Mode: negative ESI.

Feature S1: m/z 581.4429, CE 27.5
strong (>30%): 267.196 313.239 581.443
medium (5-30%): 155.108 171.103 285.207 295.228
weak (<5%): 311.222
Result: Precursor ion composition C34H61O7-; no structure assigned.
Peak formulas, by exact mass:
- 155.108 = C9H15O2-
- 171.103 = C9H15O3-
- 267.196 = C16H27O3-
- 285.207 = C16H29O4-
- 295.228 = C18H31O3-
- 313.239 = C18H33O4-
- 581.443 = precursor

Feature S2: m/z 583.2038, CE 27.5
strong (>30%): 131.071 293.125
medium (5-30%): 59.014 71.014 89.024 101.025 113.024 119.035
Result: Composition C27H35O14-; not identified further.
Peak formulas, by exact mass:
- 59.014 = C2H3O2-
- 71.014 = C3H3O2-
- 89.024 = C3H5O3-
- 101.025 = C4H5O3-
- 113.024 = C5H5O3-
- 119.035 = C4H7O4-
- 131.071 = C6H11O3-
- 293.125 = C12H21O8-

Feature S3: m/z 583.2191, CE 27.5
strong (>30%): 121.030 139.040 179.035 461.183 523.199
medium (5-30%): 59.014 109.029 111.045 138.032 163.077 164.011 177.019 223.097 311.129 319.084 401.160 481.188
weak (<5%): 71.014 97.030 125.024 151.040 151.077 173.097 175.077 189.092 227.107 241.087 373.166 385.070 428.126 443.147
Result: Ion formula probably C31H35O11-.
Peak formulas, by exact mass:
- 59.014 = C2H3O2-
- 109.029 = C6H5O2-
- 111.045 = C6H7O2-
- 121.030 = C7H5O2-
- 139.040 = C7H7O3-
- 163.077 = C10H11O2-
- 173.097 = C12H13O-
- 177.019 = C9H5O4-
- 179.035 = C9H7O4-
- 189.092 = C12H13O2-
- 223.097 = C12H15O4-
- 241.087 = C15H13O3-
- 311.129 = C19H19O4-
- 319.084 = C16H15O7-
- 373.166 = C21H25O6-
- 401.160 = C22H25O7-
- 461.183 = C24H29O9-
- 481.188 = C27H29O8-
- 523.199 = C29H31O9-

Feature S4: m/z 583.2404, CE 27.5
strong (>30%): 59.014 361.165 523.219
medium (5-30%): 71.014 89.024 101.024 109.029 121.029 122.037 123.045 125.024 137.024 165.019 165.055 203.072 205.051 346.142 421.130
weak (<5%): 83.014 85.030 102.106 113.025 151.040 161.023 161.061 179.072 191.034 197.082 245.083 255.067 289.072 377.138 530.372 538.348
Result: Composition C28H39O13-; not identified further.
Peak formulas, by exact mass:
- 59.014 = C2H3O2-
- 71.014 = C3H3O2-
- 85.030 = C4H5O2-
- 89.024 = C3H5O3-
- 101.024 = C4H5O3-
- 109.029 = C6H5O2-
- 113.025 = C5H5O3-
- 121.029 = C7H5O2-
- 122.037 = C7H6O2-•
- 123.045 = C7H7O2-
- 125.024 = C6H5O3-
- 137.024 = C7H5O3-
- 151.040 = C8H7O3-
- 165.019 = C8H5O4-
- 165.055 = C9H9O3-
- 179.072 = C10H11O3-
- 197.082 = C10H13O4-
- 203.072 = C12H11O3-
- 205.051 = C11H9O4-
- 255.067 = C15H11O4-
- 289.072 = C15H13O6-
- 346.142 = C19H22O6-•
- 361.165 = C20H25O6-
- 523.219 = C26H35O11-

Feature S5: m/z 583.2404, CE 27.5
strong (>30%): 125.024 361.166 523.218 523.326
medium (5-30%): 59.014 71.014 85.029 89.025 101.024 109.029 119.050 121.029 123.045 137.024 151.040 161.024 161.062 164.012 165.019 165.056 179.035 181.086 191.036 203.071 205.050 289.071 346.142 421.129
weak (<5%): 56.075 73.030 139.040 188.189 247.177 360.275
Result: C28H39O13-; most likely C26H36O11 as [M+CH3COO]-. No structure assigned.
Peak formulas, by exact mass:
- 59.014 = C2H3O2-
- 71.014 = C3H3O2-
- 73.030 = C3H5O2-
- 85.029 = C4H5O2-
- 89.025 = C3H5O3-
- 101.024 = C4H5O3-
- 109.029 = C6H5O2-
- 119.050 = C8H7O-
- 121.029 = C7H5O2-
- 123.045 = C7H7O2-
- 125.024 = C6H5O3-
- 137.024 = C7H5O3-
- 139.040 = C7H7O3-
- 151.040 = C8H7O3-
- 161.024 = C9H5O3-
- 161.062 = C10H9O2-
- 165.019 = C8H5O4-
- 165.056 = C9H9O3-
- 179.035 = C9H7O4-
- 181.086 = C10H13O3-
- 191.036 = C10H7O4-
- 203.071 = C12H11O3-
- 205.050 = C11H9O4-
- 289.071 = C15H13O6-
- 361.166 = C20H25O6-
- 523.218 = C26H35O11-
Possible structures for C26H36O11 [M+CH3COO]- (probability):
- Secoisolariciresinol monoglucoside, COc1cc(CC(CO)C(COC2OC(CO)C(O)C(O)C2O)Cc2ccc(O)c(OC)c2)ccc1O 20%
- not listed 80%

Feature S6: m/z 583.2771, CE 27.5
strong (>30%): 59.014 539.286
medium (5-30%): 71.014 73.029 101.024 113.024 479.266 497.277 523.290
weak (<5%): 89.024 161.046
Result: C29H43O12-; most likely C29H44O12 as [M-H]-. No structure assigned.
Peak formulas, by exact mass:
- 59.014 = C2H3O2-
- 71.014 = C3H3O2-
- 73.029 = C3H5O2-
- 89.024 = C3H5O3-
- 101.024 = C4H5O3-
- 113.024 = C5H5O3-
- 161.046 = C6H9O5-
- 479.266 = C26H39O8-
- 497.277 = C26H41O9-
- 539.286 = C28H43O10-

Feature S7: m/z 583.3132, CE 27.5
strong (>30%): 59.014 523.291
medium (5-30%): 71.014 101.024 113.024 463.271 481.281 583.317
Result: Composition C30H47O11-; not identified further.
Peak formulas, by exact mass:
- 59.014 = C2H3O2-
- 71.014 = C3H3O2-
- 101.024 = C4H5O3-
- 113.024 = C5H5O3-
- 463.271 = C26H39O7-
- 481.281 = C26H41O8-
- 523.291 = C28H43O9-
- 583.317 = precursor

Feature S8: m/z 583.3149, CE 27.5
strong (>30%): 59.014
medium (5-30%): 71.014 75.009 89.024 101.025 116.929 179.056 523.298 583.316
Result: Composition C30H47O11-; not identified further.
Peak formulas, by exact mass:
- 59.014 = C2H3O2-
- 71.014 = C3H3O2-
- 75.009 = C2H3O3-
- 89.024 = C3H5O3-
- 101.025 = C4H5O3-
- 179.056 = C6H11O6-
- 583.316 = precursor

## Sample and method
Organism listed for the study: Taxus wallichiana var. chinensis
Mass spectrometer: Q Exactive
Title: Reference metabolome of Taxus wallichiana var. chinensis, several tissues, redundant spectra removed
